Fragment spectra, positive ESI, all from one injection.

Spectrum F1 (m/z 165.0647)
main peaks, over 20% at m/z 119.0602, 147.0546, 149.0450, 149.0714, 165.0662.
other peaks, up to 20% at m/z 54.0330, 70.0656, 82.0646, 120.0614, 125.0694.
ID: Composition C8H9N2O2+; not identified further. Retention 28 s.
Assigned peaks: 54.0330 C3H4N+; 82.0646 C5H8N+; 119.0602 C7H7N2+; 147.0546 C8H7N2O+; 165.0662 C8H9N2O2+ (precursor)

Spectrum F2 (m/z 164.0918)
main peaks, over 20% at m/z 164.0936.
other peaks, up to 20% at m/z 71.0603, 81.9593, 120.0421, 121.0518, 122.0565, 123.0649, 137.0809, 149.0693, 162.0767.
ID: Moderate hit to 6-dimethylaminopurine, CN(C)c1ncnc2[nH]cnc12; C7H9N5 as [M+H]+. The formula is firmer than the structure. Belongs to Organoheterocyclic compounds > Imidazopyrimidines. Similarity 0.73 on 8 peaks. Retention 30 s.
Assigned peaks: 71.0603 C3H7N2+; 121.0518 C5H5N4+; 123.0649 C5H7N4+; 164.0936 C7H10N5+ (precursor)

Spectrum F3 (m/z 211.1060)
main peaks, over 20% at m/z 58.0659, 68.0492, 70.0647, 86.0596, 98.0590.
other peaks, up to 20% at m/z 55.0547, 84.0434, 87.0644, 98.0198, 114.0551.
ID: Likely formula C10H14N2O3 ([M+H]+, ion C10H15N2O3+). Class: Carboxylic acids and derivatives. Retention 32 s.
Candidates for C10H14N2O3 [M+H]+, with the chance of each: 0.47 Cyclic-Pro-hyp, O=C1C2CC(O)CN2C(=O)C2CCCN12; 0.53 none of these
Assigned peaks: 55.0547 C4H7+; 58.0659 C3H8N+; 68.0492 C4H6N+; 70.0647 C4H8N+; 84.0434 C4H6NO+; 86.0596 C4H8NO+; 98.0590 C5H8NO+; 114.0551 C5H8NO2+

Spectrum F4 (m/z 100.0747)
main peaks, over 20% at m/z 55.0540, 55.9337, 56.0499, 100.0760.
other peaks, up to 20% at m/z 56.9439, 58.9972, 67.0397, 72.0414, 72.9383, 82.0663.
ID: Composition C5H10NO+; not identified further. Possibly formed in the source. Retention 42 s.
Assigned peaks: 55.0540 C4H7+; 56.0499 C3H6N+; 82.0663 C5H8N+; 100.0760 C5H10NO+ (precursor)

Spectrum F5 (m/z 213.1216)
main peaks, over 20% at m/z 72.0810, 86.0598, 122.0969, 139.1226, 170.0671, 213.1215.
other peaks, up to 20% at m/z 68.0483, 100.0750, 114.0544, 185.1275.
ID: Likely formula C10H16N2O3 ([M+H]+, ion C10H17N2O3+). Class: Carboxylic acids and derivatives. Retention 43 s.
Candidates for C10H16N2O3 [M+H]+, with the chance of each: 0.48 CC(C)C1NC(=O)C2CC(O)CN2C1=O; 0.06 CC(C)C1NC(=O)C2C(O)CCN2C1=O; 0.46 none of these
Assigned peaks: 68.0483 C4H6N+; 72.0810 C4H10N+; 86.0598 C4H8NO+; 100.0750 C5H10NO+; 114.0544 C5H8NO2+; 122.0969 C8H12N+; 139.1226 C8H15N2+; 185.1275 C9H17N2O2+; 213.1215 C10H17N2O3+ (precursor)

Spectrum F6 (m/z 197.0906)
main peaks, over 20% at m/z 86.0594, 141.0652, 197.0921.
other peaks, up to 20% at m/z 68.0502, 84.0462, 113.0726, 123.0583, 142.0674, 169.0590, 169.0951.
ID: Composition C9H13N2O3+; not identified further. Retention 46 s.
Candidates, with the chance of each: 0.11 CC=C1NC(=O)C2CC(O)CN2C1=O as [M+H]+ (in silico); 0.05 O=C1NC(CCO)C(=O)N2CC(O)CC12 as [M+H-H2O]+; 0.84 none of these
Assigned peaks: 68.0502 C4H6N+; 86.0594 C4H8NO+; 141.0652 C6H9N2O2+; 169.0590 C7H9N2O3+; 169.0951 C8H13N2O2+; 197.0921 C9H13N2O3+ (precursor)

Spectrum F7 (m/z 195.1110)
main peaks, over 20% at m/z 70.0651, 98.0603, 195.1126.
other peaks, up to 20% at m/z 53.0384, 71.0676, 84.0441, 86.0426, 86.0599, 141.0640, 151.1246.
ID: Composition C10H15N2O2+; not identified further. Retention 52 s.
Assigned peaks: 70.0651 C4H8N+; 84.0441 C4H6NO+; 98.0603 C5H8NO+; 195.1126 C10H15N2O2+ (precursor)

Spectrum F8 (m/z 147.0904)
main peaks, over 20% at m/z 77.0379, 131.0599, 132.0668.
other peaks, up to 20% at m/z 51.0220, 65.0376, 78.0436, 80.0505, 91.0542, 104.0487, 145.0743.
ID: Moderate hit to Dimethylbenzimidazole, Cc1cc2nc[nH]c2cc1C; C9H10N2 as [M+H]+. The formula is firmer than the structure. (Organoheterocyclic compounds > Benzimidazoles). Retention 56 s.
Assigned peaks: 77.0379 C6H5+; 80.0505 C5H6N+; 91.0542 C7H7+; 104.0487 C7H6N+; 131.0599 C8H7N2+

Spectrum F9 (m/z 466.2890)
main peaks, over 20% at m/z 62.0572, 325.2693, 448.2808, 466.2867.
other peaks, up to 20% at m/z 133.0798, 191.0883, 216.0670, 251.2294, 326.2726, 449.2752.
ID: lysophosphatidylethanolamine; LPE 17:1; C22H44NO7P; [M+H]+. Retention 132 s.
Assigned peaks: 448.2808 C22H43NO6P+; 466.2867 C22H45NO7P+ (precursor)

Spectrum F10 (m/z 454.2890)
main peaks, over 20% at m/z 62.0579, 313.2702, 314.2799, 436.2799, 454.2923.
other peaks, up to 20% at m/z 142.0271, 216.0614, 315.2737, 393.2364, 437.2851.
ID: Fragments are those of a lysophosphatidylethanolamine. Mass fits LPE 16:0, C21H44NO7P, as [M+H]+. Retention 134 s.
Assigned peaks: 216.0614 C5H15NO6P+; 313.2702 C19H37O3+; 393.2364 C19H38O6P+; 436.2799 C21H43NO6P+; 454.2923 C21H45NO7P+ (precursor)

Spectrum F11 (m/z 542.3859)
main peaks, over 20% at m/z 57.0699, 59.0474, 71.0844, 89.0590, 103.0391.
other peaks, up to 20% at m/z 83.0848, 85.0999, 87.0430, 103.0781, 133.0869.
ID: Likely formula C26H52O10 ([M+NH4]+, ion C26H56NO10+). Class: Carboxylic acids and derivatives. Retention 140 s.
Candidates for C26H52O10 [M+NH4]+, with the chance of each: 0.50 CCCCCCCCCCOCCOCCOCCOCCOCCOCCOCCOCC(=O)O; 0.18 CCCCCCOCCOCCOCCOCCOCCOCCOCCOCC(=O)OC(C)(C)C; 0.32 none of these
Assigned peaks: 57.0699 C4H9+; 59.0474 C3H7O+; 71.0844 C5H11+; 83.0848 C6H11+; 85.0999 C6H13+; 87.0430 C4H7O2+; 89.0590 C4H9O2+; 103.0391 C4H7O3+; 133.0869 C6H13O3+

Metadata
Species: Antarctic bacteria
MS platform: Agilent QTOF
Sample metadata: medium: CGA; treatment: sodium nitroprusside (SNP)
Title: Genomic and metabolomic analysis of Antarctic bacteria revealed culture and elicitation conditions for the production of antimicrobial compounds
